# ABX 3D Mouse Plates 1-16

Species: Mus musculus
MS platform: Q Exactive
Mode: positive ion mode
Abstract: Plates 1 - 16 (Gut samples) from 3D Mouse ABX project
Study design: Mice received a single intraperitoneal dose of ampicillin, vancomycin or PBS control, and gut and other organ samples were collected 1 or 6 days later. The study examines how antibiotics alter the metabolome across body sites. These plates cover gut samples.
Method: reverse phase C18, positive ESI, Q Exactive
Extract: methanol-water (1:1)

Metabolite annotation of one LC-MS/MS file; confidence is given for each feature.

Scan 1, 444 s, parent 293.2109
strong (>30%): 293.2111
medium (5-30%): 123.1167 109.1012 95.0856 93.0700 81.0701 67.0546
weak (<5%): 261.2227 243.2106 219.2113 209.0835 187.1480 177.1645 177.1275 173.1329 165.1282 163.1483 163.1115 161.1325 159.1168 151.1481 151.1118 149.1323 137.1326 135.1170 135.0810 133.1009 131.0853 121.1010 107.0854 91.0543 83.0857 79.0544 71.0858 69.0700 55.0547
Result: Composition C18H29O3+; not identified further. Likely class: Fatty Acyls. Confidence 1.00.
Peaks: 55.0547 = C4H7+ | 67.0546 = C5H7+ | 69.0700 = C5H9+ | 79.0544 = C6H7+ | 81.0701 = C6H9+ | 83.0857 = C6H11+ | 91.0543 = C7H7+ | 93.0700 = C7H9+ | 95.0856 = C7H11+ | 107.0854 = C8H11+ | 109.1012 = C8H13+ | 121.1010 = C9H13+ | 123.1167 = C9H15+ | 131.0853 = C10H11+ | 135.1170 = C10H15+ | 137.1326 = C10H17+ | 149.1323 = C11H17+ | 151.1481 = C11H19+ | 159.1168 = C12H15+ | 161.1325 = C12H17+ | 163.1115 = C11H15O+ | 165.1282 = C11H17O+ | 173.1329 = C13H17+ | 177.1275 = C12H17O+ | 293.2111 = C18H29O3+ precursor

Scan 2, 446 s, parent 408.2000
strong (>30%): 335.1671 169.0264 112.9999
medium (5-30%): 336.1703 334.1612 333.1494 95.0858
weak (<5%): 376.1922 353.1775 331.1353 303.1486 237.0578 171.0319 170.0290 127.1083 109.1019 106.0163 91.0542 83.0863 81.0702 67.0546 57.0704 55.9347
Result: Unknown.

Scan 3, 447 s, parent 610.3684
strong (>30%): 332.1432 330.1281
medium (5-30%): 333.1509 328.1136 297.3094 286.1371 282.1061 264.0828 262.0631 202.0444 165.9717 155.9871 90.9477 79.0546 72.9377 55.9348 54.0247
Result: Not annotated.

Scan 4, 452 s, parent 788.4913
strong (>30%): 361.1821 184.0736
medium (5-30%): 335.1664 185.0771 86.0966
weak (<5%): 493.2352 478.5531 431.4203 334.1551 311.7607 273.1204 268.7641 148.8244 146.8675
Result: Unassigned.

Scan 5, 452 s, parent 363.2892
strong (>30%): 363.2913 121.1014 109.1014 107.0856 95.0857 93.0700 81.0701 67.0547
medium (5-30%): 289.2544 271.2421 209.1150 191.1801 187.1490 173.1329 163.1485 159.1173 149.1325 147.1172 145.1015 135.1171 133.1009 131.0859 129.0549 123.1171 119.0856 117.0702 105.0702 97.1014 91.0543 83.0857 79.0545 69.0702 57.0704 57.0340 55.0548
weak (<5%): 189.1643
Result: Composition C23H39O3+; not identified further. Confidence 1.00.
Peaks: 55.0548 = C4H7+ | 57.0340 = C3H5O+ | 57.0704 = C4H9+ | 67.0547 = C5H7+ | 69.0702 = C5H9+ | 79.0545 = C6H7+ | 81.0701 = C6H9+ | 83.0857 = C6H11+ | 91.0543 = C7H7+ | 93.0700 = C7H9+ | 95.0857 = C7H11+ | 97.1014 = C7H13+ | 105.0702 = C8H9+ | 107.0856 = C8H11+ | 109.1014 = C8H13+ | 117.0702 = C9H9+ | 119.0856 = C9H11+ | 121.1014 = C9H13+ | 123.1171 = C9H15+ | 129.0549 = C6H9O3+ | 131.0859 = C10H11+ | 133.1009 = C10H13+ | 135.1171 = C10H15+ | 145.1015 = C11H13+ | 147.1172 = C11H15+ | 149.1325 = C11H17+ | 159.1173 = C12H15+ | 163.1485 = C12H19+ | 173.1329 = C13H17+ | 187.1490 = C14H19+ | 189.1643 = C14H21+ | 191.1801 = C14H23+ | 271.2421 = C20H31+ | 363.2913 = C23H39O3+ precursor

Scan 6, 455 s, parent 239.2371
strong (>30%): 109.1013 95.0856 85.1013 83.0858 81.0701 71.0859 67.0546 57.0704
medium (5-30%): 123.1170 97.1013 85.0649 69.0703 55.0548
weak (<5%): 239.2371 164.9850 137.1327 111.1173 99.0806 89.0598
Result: Composition C16H31O+; not identified further. Likely class: Fatty Acyls. Confidence 1.00.
Peaks: 55.0548 = C4H7+ | 57.0704 = C4H9+ | 67.0546 = C5H7+ | 69.0703 = C5H9+ | 71.0859 = C5H11+ | 81.0701 = C6H9+ | 83.0858 = C6H11+ | 85.0649 = C5H9O+ | 85.1013 = C6H13+ | 95.0856 = C7H11+ | 97.1013 = C7H13+ | 99.0806 = C6H11O+ | 109.1013 = C8H13+ | 123.1170 = C9H15+ | 239.2371 = C16H31O+ precursor

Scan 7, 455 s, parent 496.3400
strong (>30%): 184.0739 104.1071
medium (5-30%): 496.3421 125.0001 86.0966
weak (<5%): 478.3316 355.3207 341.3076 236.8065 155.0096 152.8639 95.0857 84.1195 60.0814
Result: Fragments are those of a lysophosphatidylcholine. Mass fits LPC 16:0, C24H50NO7P, as [M+H]+. Branching and the place of the chain on the backbone are not determined.
Peaks: 86.0966 = C5H12N+ | 104.1071 = C5H14NO+ | 125.0001 = C2H6O4P+ | 184.0739 = C5H15NO4P+ | 355.3207 = C22H43O3+ | 478.3316 = C24H49NO6P+ | 496.3421 = C24H51NO7P+ precursor

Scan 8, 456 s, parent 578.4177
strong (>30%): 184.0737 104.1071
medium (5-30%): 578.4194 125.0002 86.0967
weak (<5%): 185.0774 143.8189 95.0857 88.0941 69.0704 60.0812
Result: Fragments are those of a lysophosphatidylcholine. Mass fits LPC 22:1, C30H60NO7P, as [M+H]+.
Peaks: 86.0967 = C5H12N+ | 104.1071 = C5H14NO+ | 125.0002 = C2H6O4P+ | 184.0737 = C5H15NO4P+ | 578.4194 = C30H61NO7P+ precursor

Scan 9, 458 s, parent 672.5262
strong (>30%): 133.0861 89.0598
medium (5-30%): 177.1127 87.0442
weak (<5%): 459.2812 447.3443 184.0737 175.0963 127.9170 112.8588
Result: Likely formula C34H70O11 ([M+NH4]+, ion C34H74NO11+). Likely class: Organooxygen compounds. Confidence 0.92.
Possible structures for C34H70O11 [M+NH4]+ (probability): CCCCCCCCCCCCCCOCCOCCOCCOCCOCCOCCOCCOCCOCCOCCO: 28% | CCCCCCCCCCCCC(C)OCCOCCOCCOCCOCCOCCOCCOCCOCCOCCO (in silico): 5% | none of these: 67%
Peaks: 87.0442 = C4H7O2+ | 89.0598 = C4H9O2+ | 133.0861 = C6H13O3+ | 177.1127 = C8H17O4+

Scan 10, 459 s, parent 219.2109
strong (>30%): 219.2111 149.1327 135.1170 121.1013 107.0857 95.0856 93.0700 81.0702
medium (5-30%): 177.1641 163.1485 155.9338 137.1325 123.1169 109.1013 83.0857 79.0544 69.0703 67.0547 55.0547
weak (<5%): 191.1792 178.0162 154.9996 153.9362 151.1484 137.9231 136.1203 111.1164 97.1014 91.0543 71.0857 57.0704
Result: Composition C16H27+; not identified further. Confidence 1.00.
Peaks: 55.0547 = C4H7+ | 57.0704 = C4H9+ | 67.0547 = C5H7+ | 69.0703 = C5H9+ | 79.0544 = C6H7+ | 81.0702 = C6H9+ | 83.0857 = C6H11+ | 93.0700 = C7H9+ | 95.0856 = C7H11+ | 97.1014 = C7H13+ | 107.0857 = C8H11+ | 109.1013 = C8H13+ | 121.1013 = C9H13+ | 123.1169 = C9H15+ | 135.1170 = C10H15+ | 137.1325 = C10H17+ | 149.1327 = C11H17+ | 163.1485 = C12H19+ | 177.1641 = C13H21+ | 219.2111 = C16H27+ precursor

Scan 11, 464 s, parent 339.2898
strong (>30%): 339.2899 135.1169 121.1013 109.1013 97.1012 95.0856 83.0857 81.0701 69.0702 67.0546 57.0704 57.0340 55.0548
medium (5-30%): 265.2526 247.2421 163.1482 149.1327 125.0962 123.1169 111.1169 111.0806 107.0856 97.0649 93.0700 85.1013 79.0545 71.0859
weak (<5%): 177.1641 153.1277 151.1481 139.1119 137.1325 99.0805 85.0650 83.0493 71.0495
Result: Composition C21H39O3+; not identified further. Likely class: Glycerolipids. Confidence 1.00.
Peaks: 55.0548 = C4H7+ | 57.0340 = C3H5O+ | 57.0704 = C4H9+ | 67.0546 = C5H7+ | 69.0702 = C5H9+ | 71.0495 = C4H7O+ | 71.0859 = C5H11+ | 79.0545 = C6H7+ | 81.0701 = C6H9+ | 83.0857 = C6H11+ | 85.0650 = C5H9O+ | 85.1013 = C6H13+ | 93.0700 = C7H9+ | 95.0856 = C7H11+ | 97.0649 = C6H9O+ | 97.1012 = C7H13+ | 107.0856 = C8H11+ | 109.1013 = C8H13+ | 111.0806 = C7H11O+ | 111.1169 = C8H15+ | 121.1013 = C9H13+ | 123.1169 = C9H15+ | 125.0962 = C8H13O+ | 135.1169 = C10H15+ | 139.1119 = C9H15O+ | 149.1327 = C11H17+ | 163.1482 = C12H19+ | 247.2421 = C18H31+ | 265.2526 = C18H33O+ | 339.2899 = C21H39O3+ precursor

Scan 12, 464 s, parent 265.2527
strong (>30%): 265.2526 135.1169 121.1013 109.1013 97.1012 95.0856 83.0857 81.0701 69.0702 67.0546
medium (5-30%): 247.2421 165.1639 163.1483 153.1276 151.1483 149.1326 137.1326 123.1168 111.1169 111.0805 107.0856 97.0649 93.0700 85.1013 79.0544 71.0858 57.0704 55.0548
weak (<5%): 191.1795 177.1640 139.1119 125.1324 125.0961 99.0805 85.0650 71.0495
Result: Composition C18H33O+; not identified further. Likely class: Fatty Acyls. Confidence 1.00.
Peaks: 55.0548 = C4H7+ | 57.0704 = C4H9+ | 67.0546 = C5H7+ | 69.0702 = C5H9+ | 71.0495 = C4H7O+ | 71.0858 = C5H11+ | 79.0544 = C6H7+ | 81.0701 = C6H9+ | 83.0857 = C6H11+ | 85.0650 = C5H9O+ | 85.1013 = C6H13+ | 93.0700 = C7H9+ | 95.0856 = C7H11+ | 97.0649 = C6H9O+ | 97.1012 = C7H13+ | 99.0805 = C6H11O+ | 107.0856 = C8H11+ | 109.1013 = C8H13+ | 111.0805 = C7H11O+ | 111.1169 = C8H15+ | 121.1013 = C9H13+ | 123.1168 = C9H15+ | 125.0961 = C8H13O+ | 125.1324 = C9H17+ | 135.1169 = C10H15+ | 137.1326 = C10H17+ | 139.1119 = C9H15O+ | 149.1326 = C11H17+ | 151.1483 = C11H19+ | 153.1276 = C10H17O+ | 163.1483 = C12H19+ | 165.1639 = C12H21+ | 177.1640 = C13H21+ | 191.1795 = C14H23+ | 247.2421 = C18H31+ | 265.2526 = C18H33O+ precursor

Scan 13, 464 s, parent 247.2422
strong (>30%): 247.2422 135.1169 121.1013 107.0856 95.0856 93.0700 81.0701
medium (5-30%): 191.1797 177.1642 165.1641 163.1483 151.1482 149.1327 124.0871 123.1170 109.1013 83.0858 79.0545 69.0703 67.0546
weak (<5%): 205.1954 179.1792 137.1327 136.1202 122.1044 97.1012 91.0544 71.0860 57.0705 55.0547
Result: Composition C18H31+; not identified further. Confidence 1.00.
Peaks: 67.0546 = C5H7+ | 69.0703 = C5H9+ | 79.0545 = C6H7+ | 81.0701 = C6H9+ | 83.0858 = C6H11+ | 93.0700 = C7H9+ | 95.0856 = C7H11+ | 97.1012 = C7H13+ | 107.0856 = C8H11+ | 109.1013 = C8H13+ | 121.1013 = C9H13+ | 123.1170 = C9H15+ | 135.1169 = C10H15+ | 137.1327 = C10H17+ | 149.1327 = C11H17+ | 151.1482 = C11H19+ | 163.1483 = C12H19+ | 165.1641 = C12H21+ | 177.1642 = C13H21+ | 191.1797 = C14H23+ | 247.2422 = C18H31+ precursor

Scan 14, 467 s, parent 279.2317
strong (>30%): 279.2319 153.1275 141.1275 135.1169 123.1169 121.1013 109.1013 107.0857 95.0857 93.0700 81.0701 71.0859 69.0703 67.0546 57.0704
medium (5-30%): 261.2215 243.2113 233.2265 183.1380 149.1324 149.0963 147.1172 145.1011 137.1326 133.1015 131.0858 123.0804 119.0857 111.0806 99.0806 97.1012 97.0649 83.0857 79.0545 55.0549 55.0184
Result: Composition C18H31O2+; not identified further. Confidence 1.00.
Peaks: 55.0184 = C3H3O+ | 55.0549 = C4H7+ | 57.0704 = C4H9+ | 67.0546 = C5H7+ | 69.0703 = C5H9+ | 71.0859 = C5H11+ | 79.0545 = C6H7+ | 81.0701 = C6H9+ | 83.0857 = C6H11+ | 93.0700 = C7H9+ | 95.0857 = C7H11+ | 97.0649 = C6H9O+ | 97.1012 = C7H13+ | 99.0806 = C6H11O+ | 107.0857 = C8H11+ | 109.1013 = C8H13+ | 111.0806 = C7H11O+ | 119.0857 = C9H11+ | 121.1013 = C9H13+ | 123.0804 = C8H11O+ | 123.1169 = C9H15+ | 131.0858 = C10H11+ | 133.1015 = C10H13+ | 135.1169 = C10H15+ | 137.1326 = C10H17+ | 141.1275 = C9H17O+ | 145.1011 = C11H13+ | 147.1172 = C11H15+ | 149.0963 = C10H13O+ | 149.1324 = C11H17+ | 153.1275 = C10H17O+ | 183.1380 = C11H19O2+ | 233.2265 = C17H29+ | 243.2113 = C18H27+ | 261.2215 = C18H29O+ | 279.2319 = C18H31O2+ precursor

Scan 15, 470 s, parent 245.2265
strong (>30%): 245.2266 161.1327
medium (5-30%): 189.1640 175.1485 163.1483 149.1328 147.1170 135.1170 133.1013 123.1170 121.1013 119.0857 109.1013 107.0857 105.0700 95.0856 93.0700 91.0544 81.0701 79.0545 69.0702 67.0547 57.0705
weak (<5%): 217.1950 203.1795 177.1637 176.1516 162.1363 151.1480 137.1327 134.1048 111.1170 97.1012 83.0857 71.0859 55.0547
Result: Composition C18H29+; not identified further. Confidence 1.00.
Peaks: 55.0547 = C4H7+ | 57.0705 = C4H9+ | 67.0547 = C5H7+ | 69.0702 = C5H9+ | 71.0859 = C5H11+ | 79.0545 = C6H7+ | 81.0701 = C6H9+ | 83.0857 = C6H11+ | 91.0544 = C7H7+ | 93.0700 = C7H9+ | 95.0856 = C7H11+ | 97.1012 = C7H13+ | 105.0700 = C8H9+ | 107.0857 = C8H11+ | 109.1013 = C8H13+ | 111.1170 = C8H15+ | 119.0857 = C9H11+ | 121.1013 = C9H13+ | 123.1170 = C9H15+ | 133.1013 = C10H13+ | 135.1170 = C10H15+ | 137.1327 = C10H17+ | 147.1170 = C11H15+ | 149.1328 = C11H17+ | 151.1480 = C11H19+ | 161.1327 = C12H17+ | 163.1483 = C12H19+ | 175.1485 = C13H19+ | 177.1637 = C13H21+ | 189.1640 = C14H21+ | 203.1795 = C15H23+ | 217.1950 = C16H25+ | 245.2266 = C18H29+ precursor

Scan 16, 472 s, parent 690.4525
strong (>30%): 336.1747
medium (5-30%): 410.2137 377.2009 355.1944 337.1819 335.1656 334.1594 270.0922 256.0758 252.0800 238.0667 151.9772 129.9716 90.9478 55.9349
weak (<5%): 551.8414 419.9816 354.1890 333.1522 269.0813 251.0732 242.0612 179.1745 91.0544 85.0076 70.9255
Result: Not annotated.

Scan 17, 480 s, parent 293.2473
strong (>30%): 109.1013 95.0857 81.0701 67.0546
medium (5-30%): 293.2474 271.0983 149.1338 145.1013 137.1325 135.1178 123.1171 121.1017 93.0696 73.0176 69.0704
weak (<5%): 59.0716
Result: Composition C19H33O2+; not identified further. Likely class: Fatty Acyls. Confidence 1.00.
Peaks: 67.0546 = C5H7+ | 69.0704 = C5H9+ | 81.0701 = C6H9+ | 93.0696 = C7H9+ | 95.0857 = C7H11+ | 109.1013 = C8H13+ | 121.1017 = C9H13+ | 123.1171 = C9H15+ | 135.1178 = C10H15+ | 137.1325 = C10H17+ | 145.1013 = C11H13+ | 293.2474 = C19H33O2+ precursor

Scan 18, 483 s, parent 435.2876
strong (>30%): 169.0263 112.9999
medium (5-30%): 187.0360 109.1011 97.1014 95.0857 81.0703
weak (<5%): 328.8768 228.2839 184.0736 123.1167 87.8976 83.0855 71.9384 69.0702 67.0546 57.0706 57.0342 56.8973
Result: Likely formula C22H43O6P ([M+H]+, ion C22H44O6P+). Confidence 0.98.
Possible structures for C22H43O6P [M+H]+ (probability): CCCCCCCCC=CCCCCCCC=COCC(O)COP(=O)(O)OC (in silico): 15% | none of these: 85%
Peaks: 67.0546 = C5H7+ | 69.0702 = C5H9+ | 81.0703 = C6H9+ | 95.0857 = C7H11+ | 97.1014 = C7H13+ | 109.1011 = C8H13+ | 112.9999 = CH6O4P+ | 169.0263 = C4H10O5P+ | 187.0360 = C4H12O6P+
